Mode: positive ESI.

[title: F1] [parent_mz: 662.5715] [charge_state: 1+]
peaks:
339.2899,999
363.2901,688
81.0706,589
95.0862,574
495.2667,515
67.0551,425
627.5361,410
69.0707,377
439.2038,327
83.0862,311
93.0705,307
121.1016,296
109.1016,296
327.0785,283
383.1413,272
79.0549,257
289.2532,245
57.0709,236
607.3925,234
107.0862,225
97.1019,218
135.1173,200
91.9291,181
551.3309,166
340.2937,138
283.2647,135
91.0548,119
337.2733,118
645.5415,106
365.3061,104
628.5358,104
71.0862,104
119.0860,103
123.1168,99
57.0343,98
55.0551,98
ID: Head-group and chain ions give diacylglycerol: DG 18:1_20:3, C41H72O5, [M+NH4]+. RT 13.7 min.
Annotated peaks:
  628.5358 C40H70NO4+ loss of CH6O
  627.5361 C41H71O4+ loss of H2O + NH3
  365.3061 C23H41O3+
  363.2901 C23H39O3+
  339.2899 C21H39O3+
  337.2733 C21H37O3+
  289.2532 C20H33O+
  283.2647 C18H35O2+
  135.1173 C10H15+
  123.1168 C9H15+
  121.1016 C9H13+
  119.0860 C9H11+
  109.1016 C8H13+
  107.0862 C8H11+
  97.1019 C7H13+
  95.0862 C7H11+
  93.0705 C7H9+
  91.0548 C7H7+
  83.0862 C6H11+
  81.0706 C6H9+
  79.0549 C6H7+
  71.0862 C5H11+
  69.0707 C5H9+
  67.0551 C5H7+
  57.0709 C4H9+
  57.0343 C3H5O+
  55.0551 C4H7+

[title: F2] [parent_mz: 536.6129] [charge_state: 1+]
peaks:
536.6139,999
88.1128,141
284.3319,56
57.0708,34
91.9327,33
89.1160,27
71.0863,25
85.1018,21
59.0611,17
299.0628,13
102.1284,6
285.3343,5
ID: Ion formula C37H78N+; adduct and structure open. Class: Organonitrogen compounds. RT 14.0 min.
Annotated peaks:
  536.6139 precursor
  284.3319 C19H42N+
  102.1284 C6H16N+
  88.1128 C5H14N+
  85.1018 C6H13+
  71.0863 C5H11+
  57.0708 C4H9+

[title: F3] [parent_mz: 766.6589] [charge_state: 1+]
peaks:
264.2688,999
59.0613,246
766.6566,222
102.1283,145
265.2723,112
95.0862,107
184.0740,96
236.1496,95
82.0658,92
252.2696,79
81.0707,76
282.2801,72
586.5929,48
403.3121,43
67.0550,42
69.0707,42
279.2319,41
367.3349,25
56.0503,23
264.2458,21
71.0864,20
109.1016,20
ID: DGTS or DGTA betaine lipid; DGTS 36:1; C46H87NO7; [M+H]+. RT 14.1 min.
Annotated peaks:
  766.6566 precursor
  586.5929 C40H76NO+
  282.2801 C18H36NO+
  279.2319 C18H31O2+
  264.2688 C18H34N+
  252.2696 C17H34N+
  236.1496 C10H22NO5+
  102.1283 C6H16N+
  95.0862 C7H11+
  82.0658 C5H8N+
  81.0707 C6H9+
  69.0707 C5H9+
  67.0550 C5H7+

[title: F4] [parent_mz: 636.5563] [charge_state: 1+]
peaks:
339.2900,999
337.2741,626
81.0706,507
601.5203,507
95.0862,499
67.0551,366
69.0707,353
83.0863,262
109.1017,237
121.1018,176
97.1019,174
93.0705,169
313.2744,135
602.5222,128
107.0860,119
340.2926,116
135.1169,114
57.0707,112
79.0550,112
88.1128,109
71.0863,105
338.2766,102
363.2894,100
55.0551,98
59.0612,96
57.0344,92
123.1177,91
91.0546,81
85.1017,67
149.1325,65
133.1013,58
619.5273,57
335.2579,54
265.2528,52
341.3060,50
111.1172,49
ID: Ion formula C39H74NO5+; adduct and structure open. Class: Glycerolipids. RT 13.7 min.
Annotated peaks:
  601.5203 C39H69O4+ loss of H2O + NH3
  363.2894 C23H39O3+
  341.3060 C21H41O3+
  339.2900 C21H39O3+
  337.2741 C21H37O3+
  335.2579 C21H35O3+
  313.2744 C19H37O3+
  265.2528 C18H33O+
  149.1325 C11H17+
  135.1169 C10H15+
  133.1013 C10H13+
  123.1177 C9H15+
  121.1018 C9H13+
  111.1172 C8H15+
  109.1017 C8H13+
  107.0860 C8H11+
  97.1019 C7H13+
  95.0862 C7H11+
  93.0705 C7H9+
  91.0546 C7H7+
  85.1017 C6H13+
  83.0863 C6H11+
  81.0706 C6H9+
  79.0550 C6H7+
  71.0863 C5H11+
  69.0707 C5H9+
  67.0551 C5H7+
  57.0707 C4H9+
  57.0344 C3H5O+
  55.0551 C4H7+

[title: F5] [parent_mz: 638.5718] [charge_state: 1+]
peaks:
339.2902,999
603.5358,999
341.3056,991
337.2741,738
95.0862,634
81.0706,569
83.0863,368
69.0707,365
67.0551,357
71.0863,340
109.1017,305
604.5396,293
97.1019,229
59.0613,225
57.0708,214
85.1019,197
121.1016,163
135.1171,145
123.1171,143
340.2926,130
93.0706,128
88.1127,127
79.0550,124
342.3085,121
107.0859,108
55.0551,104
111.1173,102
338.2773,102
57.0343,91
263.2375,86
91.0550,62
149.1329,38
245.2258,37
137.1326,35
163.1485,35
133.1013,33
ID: Ion formula C39H76NO5+; adduct and structure open. Class: Glycerolipids. RT 14.1 min.
Annotated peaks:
  603.5358 C39H71O4+ loss of H2O + NH3
  341.3056 C21H41O3+
  339.2902 C21H39O3+
  337.2741 C21H37O3+
  263.2375 C18H31O+
  135.1171 C10H15+
  123.1171 C9H15+
  121.1016 C9H13+
  111.1173 C8H15+
  109.1017 C8H13+
  107.0859 C8H11+
  97.1019 C7H13+
  95.0862 C7H11+
  93.0706 C7H9+
  91.0550 C7H7+
  85.1019 C6H13+
  83.0863 C6H11+
  81.0706 C6H9+
  79.0550 C6H7+
  71.0863 C5H11+
  69.0707 C5H9+
  67.0551 C5H7+
  57.0708 C4H9+
  57.0343 C3H5O+
  55.0551 C4H7+

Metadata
Source: Homo sapiens
MS platform: Q-Exactive
Preparation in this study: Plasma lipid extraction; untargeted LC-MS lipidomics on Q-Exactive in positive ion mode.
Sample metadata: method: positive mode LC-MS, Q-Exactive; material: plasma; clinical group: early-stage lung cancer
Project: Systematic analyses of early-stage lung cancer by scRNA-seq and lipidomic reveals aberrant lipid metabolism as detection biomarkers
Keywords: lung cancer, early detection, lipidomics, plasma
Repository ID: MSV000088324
